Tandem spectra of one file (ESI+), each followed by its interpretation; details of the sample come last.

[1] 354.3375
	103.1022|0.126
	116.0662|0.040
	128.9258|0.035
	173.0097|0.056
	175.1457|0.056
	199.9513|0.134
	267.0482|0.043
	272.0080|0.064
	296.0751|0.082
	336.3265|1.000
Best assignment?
The ion is C22H44NO2+. (p = 0.93). Retention time: 840 s.
Fragment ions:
  336.3265: C22H42NO+ (loss of H2O)

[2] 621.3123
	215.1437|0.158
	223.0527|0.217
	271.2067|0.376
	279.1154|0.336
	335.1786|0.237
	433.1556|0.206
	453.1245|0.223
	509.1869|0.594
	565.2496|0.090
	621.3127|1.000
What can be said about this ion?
Ion C33H51O7P2+, likely [M+H]+ of C33H50O7P2; structure open. Likely class: Benzene and substituted derivatives. (p = 0.96). Retention time: 737 s.
Candidates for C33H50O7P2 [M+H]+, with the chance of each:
  CC(C)(C)c1ccc(OP2OCC3(CO2)COP(=O)(Oc2ccc(C(C)(C)C)cc2C(C)(C)C)OC3)c(C(C)(C)C)c1 (30%)
  CC(C)(C)c1ccc(OP2(=O)OCC3(CO2)COP(=O)(c2ccc(C(C)(C)C)cc2C(C)(C)C)OC3)c(C(C)(C)C)c1 (in silico) (4%)
  other (66%)
Fragment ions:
  215.1437: C15H19O+
  223.0527: C11H12O3P+
  271.2067: C19H27O+
  279.1154: C15H20O3P+
  335.1786: C19H28O3P+
  433.1556: C19H31O7P2+
  453.1245: C21H27O7P2+
  509.1869: C25H35O7P2+
  565.2496: C29H43O7P2+ (loss of C4H8)
  621.3127: C33H51O7P2+ precursor

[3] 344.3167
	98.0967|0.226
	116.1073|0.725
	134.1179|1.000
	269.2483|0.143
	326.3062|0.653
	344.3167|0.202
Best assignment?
Ion C20H42NO3+, likely [M+H]+ of C20H41NO3; structure open. Likely class: Fatty Acyls. (p = 1.00). Retention time: 474 s.
Candidates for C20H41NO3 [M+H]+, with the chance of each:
  N,N-bis(2-hydroxypropyl)tetradecanamide, CCCCCCCCCCCCCC(=O)N(CC(C)O)CC(C)O (48%)
  other (52%)
Fragment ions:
  98.0967: C6H12N+
  116.1073: C6H14NO+
  134.1179: C6H16NO2+
  269.2483: C17H33O2+ (loss of C3H9NO)
  326.3062: C20H40NO2+ (loss of H2O)
  344.3167: C20H42NO3+ precursor

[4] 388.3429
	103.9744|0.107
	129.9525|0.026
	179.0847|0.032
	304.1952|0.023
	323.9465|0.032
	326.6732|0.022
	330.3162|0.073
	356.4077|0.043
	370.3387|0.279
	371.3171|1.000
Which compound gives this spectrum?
The ion is C22H46NO4+. Likely class: Fatty Acyls. (p = 0.96). Retention time: 670 s.
Candidates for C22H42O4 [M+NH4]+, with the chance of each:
  Docosanedioate, O=C(O)CCCCCCCCCCCCCCCCCCCCC(=O)O (16%)
  2-acetyloxyicosanoic acid, CCCCCCCCCCCCCCCCCCC(OC(C)=O)C(=O)O (6%)
  4-octadecoxy-4-oxobutanoic acid, CCCCCCCCCCCCCCCCCCOC(=O)CCC(=O)O (4%)
  other (74%)
Fragment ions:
  371.3171: C22H43O4+ (loss of NH3)

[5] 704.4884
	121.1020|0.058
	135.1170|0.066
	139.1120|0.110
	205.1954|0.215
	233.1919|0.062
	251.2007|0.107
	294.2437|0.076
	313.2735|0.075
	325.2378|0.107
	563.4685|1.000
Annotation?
The ion is C37H71NO9P+. Likely class: Glycerophospholipids. (p = 0.94). Retention time: 797 s.
Fragment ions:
  121.1020: C9H13+
  135.1170: C10H15+
  139.1120: C9H15O+
  205.1954: C15H25+
  251.2007: C16H27O2+
  294.2437: C18H32NO2+
  313.2735: C19H37O3+
  325.2378: C19H33O4+
  563.4685: C35H63O5+

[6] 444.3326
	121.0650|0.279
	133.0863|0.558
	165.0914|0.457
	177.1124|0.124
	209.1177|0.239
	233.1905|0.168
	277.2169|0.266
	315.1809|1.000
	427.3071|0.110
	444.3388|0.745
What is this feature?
The ion is C24H46NO6+. Likely class: Benzene and substituted derivatives. (p = 1.00). Retention time: 379 s.
Fragment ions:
  121.0650: C8H9O+
  165.0914: C10H13O2+
  209.1177: C12H17O3+
  233.1905: C16H25O+
  315.1809: C16H27O6+
  427.3071: C24H43O6+ (loss of NH3)

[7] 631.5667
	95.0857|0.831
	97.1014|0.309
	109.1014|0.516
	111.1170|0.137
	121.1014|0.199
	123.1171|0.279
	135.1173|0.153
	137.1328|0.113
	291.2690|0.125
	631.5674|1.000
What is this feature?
The ion is C41H75O4+. Likely class: Glycerolipids. (p = 0.99). Retention time: 1157 s.
Fragment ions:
  95.0857: C7H11+
  97.1014: C7H13+
  109.1014: C8H13+
  111.1170: C8H15+
  121.1014: C9H13+
  123.1171: C9H15+
  135.1173: C10H15+
  137.1328: C10H17+
  291.2690: C20H35O+
  631.5674: C41H75O4+ precursor

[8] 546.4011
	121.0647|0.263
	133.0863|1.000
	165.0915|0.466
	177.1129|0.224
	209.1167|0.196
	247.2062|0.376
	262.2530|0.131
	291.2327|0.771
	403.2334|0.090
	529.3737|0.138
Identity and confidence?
The ion is C29H56NO8+. (p = 1.00). Retention time: 878 s.
Fragment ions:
  121.0647: C8H9O+
  165.0915: C10H13O2+
  247.2062: C17H27O+
  262.2530: C18H32N+
  291.2327: C19H31O2+
  403.2334: C20H35O8+
  529.3737: C29H53O8+ (loss of NH3)

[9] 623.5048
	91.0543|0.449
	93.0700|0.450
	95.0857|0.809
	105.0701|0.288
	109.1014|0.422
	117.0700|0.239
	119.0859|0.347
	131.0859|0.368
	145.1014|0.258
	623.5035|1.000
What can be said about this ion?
Ion C41H67O4+, likely [M+H-H2O]+ of C41H68O5; structure open. Likely class: Glycerolipids. (p = 0.96). Retention time: 884 s.
Fragment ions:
  91.0543: C7H7+
  93.0700: C7H9+
  95.0857: C7H11+
  105.0701: C8H9+
  109.1014: C8H13+
  117.0700: C9H9+
  119.0859: C9H11+
  131.0859: C10H11+
  145.1014: C11H13+
  623.5035: C41H67O4+ precursor

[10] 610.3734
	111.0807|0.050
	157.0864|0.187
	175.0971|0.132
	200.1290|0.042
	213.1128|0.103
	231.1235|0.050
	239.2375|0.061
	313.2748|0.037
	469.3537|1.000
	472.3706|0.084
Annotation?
The ion is C29H57NO10P+. Likely class: Glycerophospholipids. (p = 1.00). Retention time: 416 s.
Fragment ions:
  111.0807: C7H11O+
  157.0864: C8H13O3+
  175.0971: C8H15O4+
  200.1290: C10H18NO3+
  213.1128: C11H17O4+
  231.1235: C11H19O5+
  239.2375: C16H31O+
  469.3537: C27H49O6+

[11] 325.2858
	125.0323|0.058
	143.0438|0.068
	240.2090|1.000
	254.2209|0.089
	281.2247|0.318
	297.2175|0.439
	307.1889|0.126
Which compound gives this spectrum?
The ion is C19H37N2O2+. (p = 0.94). Retention time: 335 s.
Candidates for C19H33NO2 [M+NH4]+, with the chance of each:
  Fingolimod, CCCCCCCCc1ccc(CCC(N)(CO)CO)cc1 (30%)
  other (70%)

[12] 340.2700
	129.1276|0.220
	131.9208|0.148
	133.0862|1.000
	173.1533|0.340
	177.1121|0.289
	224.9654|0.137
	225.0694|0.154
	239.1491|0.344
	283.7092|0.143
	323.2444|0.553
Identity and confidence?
Ion C16H38NO6+, likely [M+NH4]+ of C16H34O6; structure open. Likely class: Organooxygen compounds. (p = 0.93). Retention time: 217 s.
Candidates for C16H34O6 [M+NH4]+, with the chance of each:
  2-[2-[2-[2-(2-hexoxyethoxy)ethoxy]ethoxy]ethoxy]ethanol, CCCCCCOCCOCCOCCOCCOCCO (35%)
  CCC(C)CCOCCOCCOCCOCCOCCO (25%)
  CC(C)CCCOCCOCCOCCOCCOCCO (9%)
  other (31%)
Fragment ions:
  129.1276: C8H17O+
  133.0862: C6H13O3+
  173.1533: C10H21O2+
  177.1121: C8H17O4+
  239.1491: C10H23O6+
  323.2444: C16H35O6+ (loss of NH3)

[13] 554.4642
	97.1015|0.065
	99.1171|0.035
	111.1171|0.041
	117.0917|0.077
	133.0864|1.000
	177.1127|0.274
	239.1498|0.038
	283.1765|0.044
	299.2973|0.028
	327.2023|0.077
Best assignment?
Ion C29H64NO8+, likely [M+NH4]+ of C29H60O8; structure open. Likely class: Organooxygen compounds. (p = 0.94). Retention time: 588 s.
Candidates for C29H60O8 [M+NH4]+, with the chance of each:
  CCCCCCCCCCCCCCCOCCOCCOCCOCCOCCOCCOCCO (53%)
  other (47%)
Fragment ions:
  97.1015: C7H13+
  111.1171: C8H15+
  117.0917: C6H13O2+
  283.1765: C12H27O7+
  327.2023: C14H31O8+

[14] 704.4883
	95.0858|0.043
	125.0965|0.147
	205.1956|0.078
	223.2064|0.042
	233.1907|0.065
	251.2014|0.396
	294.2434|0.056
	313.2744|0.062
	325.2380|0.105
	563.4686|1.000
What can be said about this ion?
The ion is C37H71NO9P+. Likely class: Glycerophospholipids. (p = 0.94). Retention time: 768 s.
Fragment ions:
  95.0858: C7H11+
  125.0965: C8H13O+
  205.1956: C15H25+
  223.2064: C15H27O+
  233.1907: C16H25O+
  251.2014: C16H27O2+
  294.2434: C18H32NO2+
  313.2744: C19H37O3+
  325.2380: C19H33O4+
  563.4686: C35H63O5+

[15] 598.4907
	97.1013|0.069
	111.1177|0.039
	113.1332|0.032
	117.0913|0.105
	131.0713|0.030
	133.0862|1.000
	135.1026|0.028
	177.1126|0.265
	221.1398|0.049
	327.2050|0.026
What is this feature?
Ion C31H68NO9+, likely [M+NH4]+ of C31H64O9; structure open. Likely class: Organooxygen compounds. (p = 0.95). Retention time: 577 s.
Candidates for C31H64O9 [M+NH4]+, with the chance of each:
  CCCCCCCCCCCCCCCOCCOCCOCCOCCOCCOCCOCCOCCO (48%)
  CC(C)CCCC(C)CCCC(C)CCOCCOCCOCCOCCOCCOCCOCCOCCO (7%)
  other (45%)
Fragment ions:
  97.1013: C7H13+
  117.0913: C6H13O2+

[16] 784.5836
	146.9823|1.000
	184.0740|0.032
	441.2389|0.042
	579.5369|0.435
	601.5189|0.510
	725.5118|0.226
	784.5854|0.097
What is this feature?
Best ion formula, uncertain: C42H84NNaO8P+. Likely class: Glycerophospholipids. (p = 0.63). Retention time: 1326 s.
Fragment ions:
  146.9823: C2H5NaO4P+
  441.2389: C21H39NaO6P+
  579.5369: C37H71O4+
  725.5118: C39H75NaO8P+ (loss of C3H9N)
  784.5854: C42H84NNaO8P+ precursor

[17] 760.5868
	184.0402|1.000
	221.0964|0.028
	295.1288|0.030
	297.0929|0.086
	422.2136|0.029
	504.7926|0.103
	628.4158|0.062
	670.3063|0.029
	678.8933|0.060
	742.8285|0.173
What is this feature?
The ion is C42H83NO8P+. Likely class: Glycerophospholipids. (p = 0.96). Retention time: 8 s.
Fragment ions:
  184.0402: C11H6NO2+

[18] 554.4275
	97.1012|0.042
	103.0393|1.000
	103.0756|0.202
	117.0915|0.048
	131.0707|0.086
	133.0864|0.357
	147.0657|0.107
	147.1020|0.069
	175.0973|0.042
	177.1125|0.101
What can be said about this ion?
Ion C28H60NO9+, likely [M+NH4]+ of C28H56O9; structure open. (p = 0.95). Retention time: 420 s.
Fragment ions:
  97.1012: C7H13+
  103.0393: C4H7O3+
  103.0756: C5H11O2+
  117.0915: C6H13O2+
  131.0707: C6H11O3+
  133.0864: C6H13O3+
  147.0657: C6H11O4+
  147.1020: C7H15O3+
  175.0973: C8H15O4+
  177.1125: C8H17O4+

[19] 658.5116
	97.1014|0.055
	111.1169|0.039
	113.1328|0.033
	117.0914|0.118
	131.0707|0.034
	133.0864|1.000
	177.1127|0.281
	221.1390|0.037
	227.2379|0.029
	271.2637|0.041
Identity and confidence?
Ion C33H72NO11+, likely [M+NH4]+ of C33H68O11; structure open. Likely class: Organooxygen compounds. (p = 0.97). Retention time: 372 s.
Candidates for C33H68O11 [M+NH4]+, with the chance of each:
  CC(C)CCCCCCCCCCOCCOCCOCCOCCOCCOCCOCCOCCOCCOCCO (24%)
  C13-Alcohol-10-ethoxylate, CCCCCCCCCCCCCOCCOCCOCCOCCOCCOCCOCCOCCOCCOCCO (20%)
  other (56%)
Fragment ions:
  97.1014: C7H13+
  117.0914: C6H13O2+
  133.0864: C6H13O3+
  177.1127: C8H17O4+
  271.2637: C17H35O2+

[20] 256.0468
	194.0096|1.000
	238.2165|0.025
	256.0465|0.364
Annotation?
Ion C11H14NO2S2+, likely [M+H]+ of C11H13NO2S2; structure open. (p = 0.99). Retention time: 208 s.
Candidates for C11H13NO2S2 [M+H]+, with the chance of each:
  2-[2-(1,3-benzothiazol-2-ylsulfanyl)ethoxy]ethanol, OCCOCCSc1nc2ccccc2s1 (48%)
  other (52%)
Fragment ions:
  194.0096: C9H8NS2+ (loss of C2H6O2)
  256.0465: C11H14NO2S2+ precursor

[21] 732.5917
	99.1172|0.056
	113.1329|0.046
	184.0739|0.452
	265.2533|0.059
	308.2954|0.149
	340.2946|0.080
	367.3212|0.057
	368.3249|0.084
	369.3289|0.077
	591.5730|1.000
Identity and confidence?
The ion is C41H83NO7P+. Likely class: Glycerophospholipids. (p = 1.00). Retention time: 1403 s.
Fragment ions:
  99.1172: C7H15+
  113.1329: C8H17+
  184.0739: C5H15NO4P+
  265.2533: C18H33O+
  308.2954: C20H38NO+
  367.3212: C23H43O3+
  591.5730: C39H75O3+

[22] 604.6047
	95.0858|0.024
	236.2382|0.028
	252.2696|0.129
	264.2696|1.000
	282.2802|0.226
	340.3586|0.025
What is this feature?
The ion is C40H78NO2+. Likely class: Sphingolipids. (p = 1.00). Retention time: 1424 s.
Fragment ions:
  252.2696: C17H34N+
  264.2696: C18H34N+
  282.2802: C18H36NO+

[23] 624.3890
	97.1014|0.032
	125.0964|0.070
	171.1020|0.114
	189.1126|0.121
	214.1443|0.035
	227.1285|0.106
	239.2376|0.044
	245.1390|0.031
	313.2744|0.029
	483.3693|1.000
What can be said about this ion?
The ion is C30H59NO10P+. Likely class: Glycerophospholipids. (p = 1.00). Retention time: 426 s.
Fragment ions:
  125.0964: C8H13O+
  171.1020: C9H15O3+
  189.1126: C9H17O4+
  227.1285: C12H19O4+
  239.2376: C16H31O+
  483.3693: C28H51O6+

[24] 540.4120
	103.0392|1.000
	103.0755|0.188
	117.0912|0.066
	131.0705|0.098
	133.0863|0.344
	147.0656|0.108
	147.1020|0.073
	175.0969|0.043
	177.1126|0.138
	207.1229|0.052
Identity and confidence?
Ion C27H58NO9+, likely [M+NH4]+ of C27H54O9; structure open. Likely class: Carboxylic acids and derivatives. (p = 0.97). Retention time: 384 s.
Candidates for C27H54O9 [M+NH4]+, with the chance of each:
  CCCCCCCCCCCCCOCCOCCOCCOCCOCCOCCOCC(=O)O (38%)
  other (62%)
Fragment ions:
  103.0392: C4H7O3+
  103.0755: C5H11O2+
  117.0912: C6H13O2+
  131.0705: C6H11O3+
  133.0863: C6H13O3+
  147.0656: C6H11O4+
  147.1020: C7H15O3+
  175.0969: C8H15O4+
  177.1126: C8H17O4+
  207.1229: C9H19O5+

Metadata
Organism: Homo sapiens
Mass spectrometer: LTQ Orbitrap Velos
Material: cells
Treatment: viral protein NSP5 C145A mutant plasmid
Time: 48 h
Strain: HEK293T
Data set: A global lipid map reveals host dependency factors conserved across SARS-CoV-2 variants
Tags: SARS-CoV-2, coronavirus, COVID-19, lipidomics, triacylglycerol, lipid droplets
